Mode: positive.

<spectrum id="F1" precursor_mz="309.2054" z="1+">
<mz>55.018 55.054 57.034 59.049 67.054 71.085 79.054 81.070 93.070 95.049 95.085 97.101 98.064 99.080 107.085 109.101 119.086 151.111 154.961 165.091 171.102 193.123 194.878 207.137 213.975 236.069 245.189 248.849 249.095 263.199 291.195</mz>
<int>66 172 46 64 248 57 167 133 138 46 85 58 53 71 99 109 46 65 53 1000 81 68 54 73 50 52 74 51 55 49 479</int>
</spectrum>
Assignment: The ion is C18H29O4+. (p = 1.00). Observed at 435 s.
Fragment ions: 55.018 C3H3O+; 55.054 C4H7+; 57.034 C3H5O+; 59.049 C3H7O+; 67.054 C5H7+; 71.085 C5H11+; 79.054 C6H7+; 81.070 C6H9+; 93.070 C7H9+; 95.049 C6H7O+; 95.085 C7H11+; 97.101 C7H13+; 99.080 C6H11O+; 107.085 C8H11+; 109.101 C8H13+; 119.086 C9H11+; 151.111 C10H15O+; 165.091 C10H13O2+; 193.123 C12H17O2+; 207.137 C13H19O2+; 291.195 C18H27O3+ loss of H2O

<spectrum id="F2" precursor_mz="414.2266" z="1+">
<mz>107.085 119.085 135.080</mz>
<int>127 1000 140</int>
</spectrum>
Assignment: The ion is C24H32NO5+. (p = 0.96). Observed at 449 s.
Fragment ions: 107.085 C8H11+; 119.085 C9H11+; 135.080 C9H11O+

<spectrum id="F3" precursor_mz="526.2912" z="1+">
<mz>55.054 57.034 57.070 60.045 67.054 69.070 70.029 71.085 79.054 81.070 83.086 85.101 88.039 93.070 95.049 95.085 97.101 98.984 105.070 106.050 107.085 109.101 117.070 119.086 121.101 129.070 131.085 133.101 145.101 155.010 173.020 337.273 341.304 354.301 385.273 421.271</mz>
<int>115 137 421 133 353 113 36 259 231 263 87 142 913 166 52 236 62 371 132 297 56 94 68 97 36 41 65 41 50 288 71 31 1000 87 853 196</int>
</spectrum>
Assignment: Level 3: LPE 22:6 | C27H44NO7P | [M+H]+. Observed at 433 s.
Fragment ions: 55.054 C4H7+; 57.034 C3H5O+; 57.070 C4H9+; 60.045 C2H6NO+; 67.054 C5H7+; 69.070 C5H9+; 71.085 C5H11+; 79.054 C6H7+; 81.070 C6H9+; 83.086 C6H11+; 85.101 C6H13+; 88.039 C3H6NO2+; 93.070 C7H9+; 95.049 C6H7O+; 95.085 C7H11+; 97.101 C7H13+; 98.984 H4O4P+; 105.070 C8H9+; 106.050 C3H8NO3+; 107.085 C8H11+; 109.101 C8H13+; 117.070 C9H9+; 119.086 C9H11+; 129.070 C10H9+; 131.085 C10H11+; 133.101 C10H13+; 145.101 C11H13+; 155.010 C3H8O5P+; 173.020 C3H10O6P+; 341.304 C21H41O3+; 354.301 C21H40NO3+; 385.273 C25H37O3+; 421.271 C21H42O6P+

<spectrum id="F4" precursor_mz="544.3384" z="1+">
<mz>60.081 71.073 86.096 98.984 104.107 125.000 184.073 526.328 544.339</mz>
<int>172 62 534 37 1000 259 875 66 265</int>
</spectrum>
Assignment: Fragments are those of a lysophosphatidylcholine. Mass fits LPC 20:4, C28H50NO7P, as [M+H]+. Double-bond position and branching are not determined. Observed at 440 s.
Fragment ions: 60.081 C3H10N+; 86.096 C5H12N+; 104.107 C5H14NO+; 125.000 C2H6O4P+; 184.073 C5H15NO4P+; 526.328 C28H49NO6P+ loss of H2O; 544.339 C28H51NO7P+ (precursor)

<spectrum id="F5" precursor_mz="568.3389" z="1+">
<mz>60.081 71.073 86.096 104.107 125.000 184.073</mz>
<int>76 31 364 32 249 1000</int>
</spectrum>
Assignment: Level 3: LPC 22:6 | C30H50NO7P | [M+H]+. Observed at 432 s.
Fragment ions: 60.081 C3H10N+; 86.096 C5H12N+; 125.000 C2H6O4P+; 184.073 C5H15NO4P+

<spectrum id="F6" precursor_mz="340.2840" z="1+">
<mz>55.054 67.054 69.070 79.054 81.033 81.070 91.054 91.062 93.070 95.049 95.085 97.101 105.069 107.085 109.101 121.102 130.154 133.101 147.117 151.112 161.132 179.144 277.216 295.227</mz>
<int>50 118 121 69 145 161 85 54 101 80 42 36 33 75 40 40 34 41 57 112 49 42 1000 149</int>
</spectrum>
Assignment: Ion C20H38NO3+, likely [M+NH4]+ of C20H34O3; structure open. (p = 0.90). Observed at 452 s.
Fragment ions: 55.054 C4H7+; 67.054 C5H7+; 69.070 C5H9+; 79.054 C6H7+; 81.033 C5H5O+; 81.070 C6H9+; 91.054 C7H7+; 93.070 C7H9+; 95.049 C6H7O+; 95.085 C7H11+; 107.085 C8H11+; 109.101 C8H13+; 133.101 C10H13+; 147.117 C11H15+; 151.112 C10H15O+; 161.132 C12H17+; 277.216 C18H29O2+ loss of C2H9NO; 295.227 C18H31O3+ loss of C2H7N

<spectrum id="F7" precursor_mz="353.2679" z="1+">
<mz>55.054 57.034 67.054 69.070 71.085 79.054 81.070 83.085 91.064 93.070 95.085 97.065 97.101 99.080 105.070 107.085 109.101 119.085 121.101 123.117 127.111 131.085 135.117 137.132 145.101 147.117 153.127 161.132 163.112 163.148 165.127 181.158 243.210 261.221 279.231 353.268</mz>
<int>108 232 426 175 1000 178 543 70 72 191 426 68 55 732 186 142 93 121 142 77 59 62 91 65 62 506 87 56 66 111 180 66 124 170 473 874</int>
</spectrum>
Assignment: The ion is C21H37O4+. (p = 1.00). Observed at 438 s.
Fragment ions: 55.054 C4H7+; 57.034 C3H5O+; 67.054 C5H7+; 69.070 C5H9+; 71.085 C5H11+; 79.054 C6H7+; 81.070 C6H9+; 83.085 C6H11+; 93.070 C7H9+; 95.085 C7H11+; 97.065 C6H9O+; 97.101 C7H13+; 99.080 C6H11O+; 105.070 C8H9+; 107.085 C8H11+; 109.101 C8H13+; 119.085 C9H11+; 121.101 C9H13+; 123.117 C9H15+; 127.111 C8H15O+; 131.085 C10H11+; 135.117 C10H15+; 137.132 C10H17+; 145.101 C11H13+; 147.117 C11H15+; 153.127 C10H17O+; 161.132 C12H17+; 163.112 C11H15O+; 163.148 C12H19+; 165.127 C11H17O+; 181.158 C12H21O+; 243.210 C18H27+; 261.221 C18H29O+ loss of C3H8O3; 279.231 C18H31O2+ loss of C3H6O2; 353.268 C21H37O4+ (precursor)

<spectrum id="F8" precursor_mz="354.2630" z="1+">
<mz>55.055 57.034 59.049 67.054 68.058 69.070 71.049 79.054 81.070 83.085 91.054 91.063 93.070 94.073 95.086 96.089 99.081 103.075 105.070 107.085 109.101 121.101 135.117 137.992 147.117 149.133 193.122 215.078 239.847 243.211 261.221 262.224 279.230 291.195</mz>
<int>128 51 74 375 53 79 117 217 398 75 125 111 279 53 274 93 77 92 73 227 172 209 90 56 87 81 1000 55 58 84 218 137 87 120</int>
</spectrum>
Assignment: The ion is C20H36NO4+. (p = 0.99). Observed at 431 s.
Fragment ions: 55.055 C4H7+; 57.034 C3H5O+; 59.049 C3H7O+; 67.054 C5H7+; 69.070 C5H9+; 71.049 C4H7O+; 79.054 C6H7+; 81.070 C6H9+; 83.085 C6H11+; 91.054 C7H7+; 93.070 C7H9+; 95.086 C7H11+; 99.081 C6H11O+; 103.075 C5H11O2+; 105.070 C8H9+; 107.085 C8H11+; 109.101 C8H13+; 121.101 C9H13+; 135.117 C10H15+; 147.117 C11H15+; 149.133 C11H17+; 193.122 C12H17O2+; 243.211 C18H27+; 261.221 C18H29O+ loss of C2H7NO3; 291.195 C18H27O3+ loss of C2H9NO

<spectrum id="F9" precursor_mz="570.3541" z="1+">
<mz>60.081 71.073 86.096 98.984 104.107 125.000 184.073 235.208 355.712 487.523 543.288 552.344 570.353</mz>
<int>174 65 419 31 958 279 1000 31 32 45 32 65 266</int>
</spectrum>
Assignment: Fragments are those of a lysophosphatidylcholine. Mass fits LPC 22:5, C30H52NO7P, as [M+H]+. Observed at 447 s.
Fragment ions: 60.081 C3H10N+; 86.096 C5H12N+; 104.107 C5H14NO+; 125.000 C2H6O4P+; 184.073 C5H15NO4P+; 552.344 C30H51NO6P+ loss of H2O; 570.353 C30H53NO7P+ (precursor)

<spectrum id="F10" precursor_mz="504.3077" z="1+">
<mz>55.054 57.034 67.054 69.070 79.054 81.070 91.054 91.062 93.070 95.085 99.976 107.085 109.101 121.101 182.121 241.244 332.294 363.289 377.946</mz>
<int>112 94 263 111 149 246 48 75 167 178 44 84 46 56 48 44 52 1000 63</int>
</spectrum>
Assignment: lysophosphatidylethanolamine; LPE 20:3; C25H46NO7P; [M+H]+. Double-bond position and branching are not determined. Observed at 447 s.
Fragment ions: 55.054 C4H7+; 57.034 C3H5O+; 67.054 C5H7+; 69.070 C5H9+; 79.054 C6H7+; 81.070 C6H9+; 91.054 C7H7+; 93.070 C7H9+; 95.085 C7H11+; 107.085 C8H11+; 109.101 C8H13+; 121.101 C9H13+; 332.294 C22H38NO+; 363.289 C23H39O3+

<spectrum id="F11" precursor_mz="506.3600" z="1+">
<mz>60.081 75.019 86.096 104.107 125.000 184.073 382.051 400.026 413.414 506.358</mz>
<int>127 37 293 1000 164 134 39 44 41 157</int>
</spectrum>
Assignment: Ion C26H53NO6P+, likely [M+H]+ of C26H52NO6P; structure open. Likely class: Glycerophospholipids. (p = 0.91). Observed at 451 s.
Fragment ions: 60.081 C3H10N+; 86.096 C5H12N+; 104.107 C5H14NO+; 125.000 C2H6O4P+; 184.073 C5H15NO4P+; 506.358 C26H53NO6P+ (precursor)

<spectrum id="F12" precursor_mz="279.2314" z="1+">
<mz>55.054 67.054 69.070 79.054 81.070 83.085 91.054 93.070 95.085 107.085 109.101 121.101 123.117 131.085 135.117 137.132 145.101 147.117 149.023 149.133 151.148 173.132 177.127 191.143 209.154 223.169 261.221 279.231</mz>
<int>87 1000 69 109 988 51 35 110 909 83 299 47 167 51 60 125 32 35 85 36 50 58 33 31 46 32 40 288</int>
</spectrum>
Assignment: The ion is C18H31O2+. (p = 1.00). Observed at 442 s.
Fragment ions: 55.054 C4H7+; 67.054 C5H7+; 69.070 C5H9+; 79.054 C6H7+; 81.070 C6H9+; 83.085 C6H11+; 93.070 C7H9+; 95.085 C7H11+; 107.085 C8H11+; 109.101 C8H13+; 121.101 C9H13+; 123.117 C9H15+; 131.085 C10H11+; 135.117 C10H15+; 137.132 C10H17+; 151.148 C11H19+; 209.154 C13H21O2+ loss of C5H10; 279.231 C18H31O2+ (precursor)

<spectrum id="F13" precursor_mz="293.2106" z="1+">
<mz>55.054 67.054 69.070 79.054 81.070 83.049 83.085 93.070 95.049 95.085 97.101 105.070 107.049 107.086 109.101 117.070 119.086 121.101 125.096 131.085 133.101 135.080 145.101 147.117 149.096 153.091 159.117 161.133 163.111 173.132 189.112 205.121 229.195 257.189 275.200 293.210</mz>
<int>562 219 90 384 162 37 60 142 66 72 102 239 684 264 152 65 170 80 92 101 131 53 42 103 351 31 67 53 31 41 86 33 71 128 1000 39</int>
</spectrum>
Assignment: The ion is C18H29O3+. Likely class: Fatty Acyls. (p = 1.00). Observed at 439 s.
Fragment ions: 55.054 C4H7+; 67.054 C5H7+; 69.070 C5H9+; 79.054 C6H7+; 81.070 C6H9+; 83.085 C6H11+; 93.070 C7H9+; 95.049 C6H7O+; 95.085 C7H11+; 97.101 C7H13+; 105.070 C8H9+; 107.049 C7H7O+; 107.086 C8H11+; 109.101 C8H13+; 117.070 C9H9+; 119.086 C9H11+; 121.101 C9H13+; 125.096 C8H13O+; 131.085 C10H11+; 133.101 C10H13+; 135.080 C9H11O+; 145.101 C11H13+; 147.117 C11H15+; 149.096 C10H13O+; 159.117 C12H15+; 161.133 C12H17+; 173.132 C13H17+; 229.195 C17H25+ loss of CH2O2 + H2O; 257.189 C18H25O+ loss of 2 H2O; 275.200 C18H27O2+ loss of H2O; 293.210 C18H29O3+ (precursor)

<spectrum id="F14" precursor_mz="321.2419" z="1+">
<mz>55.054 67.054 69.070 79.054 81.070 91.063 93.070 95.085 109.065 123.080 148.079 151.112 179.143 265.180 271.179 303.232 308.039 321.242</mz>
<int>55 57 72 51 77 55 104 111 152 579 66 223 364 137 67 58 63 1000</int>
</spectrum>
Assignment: The ion is C20H33O3+. (p = 1.00). Observed at 445 s.
Fragment ions: 55.054 C4H7+; 67.054 C5H7+; 69.070 C5H9+; 79.054 C6H7+; 81.070 C6H9+; 93.070 C7H9+; 95.085 C7H11+; 109.065 C7H9O+; 123.080 C8H11O+; 151.112 C10H15O+; 179.143 C12H19O+; 265.180 C16H25O3+ loss of C4H8; 303.232 C20H31O2+ loss of H2O; 321.242 C20H33O3+ (precursor)

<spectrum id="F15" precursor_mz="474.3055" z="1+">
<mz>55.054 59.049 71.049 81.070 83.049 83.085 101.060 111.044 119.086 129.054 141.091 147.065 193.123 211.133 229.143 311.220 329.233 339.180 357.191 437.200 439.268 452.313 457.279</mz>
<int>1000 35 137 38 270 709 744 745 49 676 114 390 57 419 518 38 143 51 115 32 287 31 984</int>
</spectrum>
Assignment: The ion is C24H44NO8+. (p = 0.98). Observed at 449 s.
Fragment ions: 55.054 C4H7+; 71.049 C4H7O+; 83.049 C5H7O+; 83.085 C6H11+; 101.060 C5H9O2+; 111.044 C6H7O2+; 119.086 C9H11+; 129.054 C6H9O3+; 141.091 C8H13O2+; 147.065 C6H11O4+; 193.123 C12H17O2+; 211.133 C12H19O3+; 229.143 C12H21O4+; 329.233 C18H33O5+; 357.191 C18H29O7+; 439.268 C24H39O7+ loss of H2O + NH3; 457.279 C24H41O8+ loss of NH3

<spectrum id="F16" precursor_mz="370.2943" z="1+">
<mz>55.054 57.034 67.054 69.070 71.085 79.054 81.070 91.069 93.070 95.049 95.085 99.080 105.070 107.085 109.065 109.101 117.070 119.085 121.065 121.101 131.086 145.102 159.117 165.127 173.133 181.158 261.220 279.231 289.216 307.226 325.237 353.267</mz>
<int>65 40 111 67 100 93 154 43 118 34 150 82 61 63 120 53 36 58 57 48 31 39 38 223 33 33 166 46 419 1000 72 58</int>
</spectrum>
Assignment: Ion C21H40NO4+, likely [M+NH4]+ of C21H36O4; structure open. (p = 0.95). Observed at 428 s.
Fragment ions: 55.054 C4H7+; 57.034 C3H5O+; 67.054 C5H7+; 69.070 C5H9+; 71.085 C5H11+; 79.054 C6H7+; 81.070 C6H9+; 93.070 C7H9+; 95.085 C7H11+; 99.080 C6H11O+; 105.070 C8H9+; 107.085 C8H11+; 109.065 C7H9O+; 109.101 C8H13+; 119.085 C9H11+; 121.065 C8H9O+; 121.101 C9H13+; 165.127 C11H17O+; 261.220 C18H29O+; 279.231 C18H31O2+ loss of C3H9NO2; 289.216 C19H29O2+ loss of C2H11NO2; 307.226 C19H31O3+ loss of C2H9NO; 325.237 C19H33O4+ loss of C2H7N; 353.267 C21H37O4+ loss of NH3

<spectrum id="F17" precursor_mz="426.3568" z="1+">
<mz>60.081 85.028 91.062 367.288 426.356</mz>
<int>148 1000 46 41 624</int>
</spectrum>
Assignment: The ion is C25H48NO4+. Likely class: Fatty Acyls. (p = 1.00). Observed at 436 s.
Fragment ions: 60.081 C3H10N+; 85.028 C4H5O2+; 426.356 C25H48NO4+ (precursor)

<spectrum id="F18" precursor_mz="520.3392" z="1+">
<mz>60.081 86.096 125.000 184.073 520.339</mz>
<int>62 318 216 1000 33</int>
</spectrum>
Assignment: lysophosphatidylcholine; LPC 18:2; C26H50NO7P; [M+H]+. Double-bond position and branching are not determined. Observed at 434 s.
Fragment ions: 60.081 C3H10N+; 86.096 C5H12N+; 125.000 C2H6O4P+; 184.073 C5H15NO4P+; 520.339 C26H51NO7P+ (precursor)

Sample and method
Source: Mus musculus
Mass spectrometer: Q Exactive
Preparation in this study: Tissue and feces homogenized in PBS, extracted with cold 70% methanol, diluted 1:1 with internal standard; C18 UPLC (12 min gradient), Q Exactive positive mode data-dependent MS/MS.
Material: ileum
Genotype: Baat knockout
Extract: 70% methanol
Project: BAAT knockout mouse metabolome
Tags: Mouse, bile acid, BAAT
Accession: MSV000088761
